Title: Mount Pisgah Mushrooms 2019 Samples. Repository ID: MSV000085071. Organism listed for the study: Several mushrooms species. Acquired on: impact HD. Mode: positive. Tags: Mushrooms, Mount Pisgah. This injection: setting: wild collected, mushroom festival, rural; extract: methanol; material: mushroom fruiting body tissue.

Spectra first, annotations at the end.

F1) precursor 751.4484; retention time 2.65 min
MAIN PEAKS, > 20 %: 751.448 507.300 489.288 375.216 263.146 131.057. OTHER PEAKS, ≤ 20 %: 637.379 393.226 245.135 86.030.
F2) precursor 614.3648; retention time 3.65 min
MAIN PEAKS, > 20 %: 614.365 [C35H45FN7O2+ precursor] 552.360 535.356 534.353 487.329 486.329 [C32H41FN3+] 452.307. OTHER PEAKS, ≤ 20 %: 596.354 [C35H43FN7O+ loss of H2O] 516.336 [C33H43FN3O+ loss of C2H2N4O] 140.045 [C5H6N3O2+].
F3) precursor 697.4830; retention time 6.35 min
MAIN PEAKS, > 20 %: 601.517 [C39H69O4+ loss of HO4P] 600.504 599.502 [C39H67O4+ loss of H3PO4]. OTHER PEAKS, ≤ 20 %: 695.456 598.487 597.490 [C39H65O4+ loss of H5O4P] 337.265 263.224 120.940 81.040.
F4) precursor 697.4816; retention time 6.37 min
MAIN PEAKS, > 20 %: 600.508 599.502 [C39H67O4+ loss of H3PO4]. OTHER PEAKS, ≤ 20 %: 601.517 [C39H69O4+ loss of HO4P] 597.482 576.506 337.264 319.253 263.222 [C14H31O4+] 245.214 154.987.
F5) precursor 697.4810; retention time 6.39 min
MAIN PEAKS, > 20 %: 601.508 600.508 [C39H68O4+•] 599.501 [C39H67O4+ loss of H3PO4]. OTHER PEAKS, ≤ 20 %: 598.485 597.481 575.495 337.263 263.225 123.089 95.057.
F6) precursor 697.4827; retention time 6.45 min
MAIN PEAKS, > 20 %: 601.513 600.507 599.504 [C39H67O4+ loss of H3PO4] 337.265 263.222 [C14H31O4+]. OTHER PEAKS, ≤ 20 %: 597.489 [C39H65O4+ loss of H5O4P] 575.501 [C37H67O4+] 133.077 123.092 95.057.
F7) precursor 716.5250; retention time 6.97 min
MAIN PEAKS, > 20 %: 621.488 [C34H70O7P+ loss of C5H5NO] 599.502 576.504 575.503 [C37H67O4+]. OTHER PEAKS, ≤ 20 %: 622.484 [C33H69NO7P+ loss of C6H6O] 600.504 577.516 263.223 [C17H29NO+•] 120.941 109.073.
F8) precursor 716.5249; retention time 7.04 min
MAIN PEAKS, > 20 %: 621.484 [C34H70O7P+ loss of C5H5NO] 599.504 576.508 575.502 [C37H67O4+]. OTHER PEAKS, ≤ 20 %: 622.495 [C37H69NO4P+ loss of C2H6O4] 600.508 577.511 263.225 [C17H29NO+•] 239.220 120.940.
F9) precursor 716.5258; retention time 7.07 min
MAIN PEAKS, > 20 %: 621.485 [C34H70O7P+ loss of C5H5NO] 599.500 576.507 575.502 [C37H67O4+]. OTHER PEAKS, ≤ 20 %: 622.488 600.505 263.225 [C17H29NO+•] 120.940 109.073 95.057.

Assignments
F1 (751.4484): Formula C40H56F2N8O4 ([M+H]+), rings plus double bonds: 16. No structure assigned.
F2 (614.3648): Formula C35H44FN7O2 ([M+H]+), rings plus double bonds: 17. No structure assigned.
F3 (697.4830): Likely formula C39H69O8P ([M+H]+, ion C39H70O8P+). Class: Glycerophospholipids.
F4 (697.4816): Likely formula C39H69O8P ([M+H]+, ion C39H70O8P+). Class: Glycerophospholipids.
F5 (697.4810): Likely formula C39H69O8P ([M+H]+, ion C39H70O8P+).
F6 (697.4827): Likely formula C39H69O8P ([M+H]+, ion C39H70O8P+). Class: Glycerophospholipids.
F7 (716.5250): Level 3: PE 34:2 | C39H74NO8P | [M+H]+.
F8 (716.5249): phosphatidylethanolamine; PE 34:2; C39H74NO8P; [M+H]+.
F9 (716.5258): PE 34:2, C39H74NO8P, [M+H]+; phosphatidylethanolamine by its class-specific fragments.
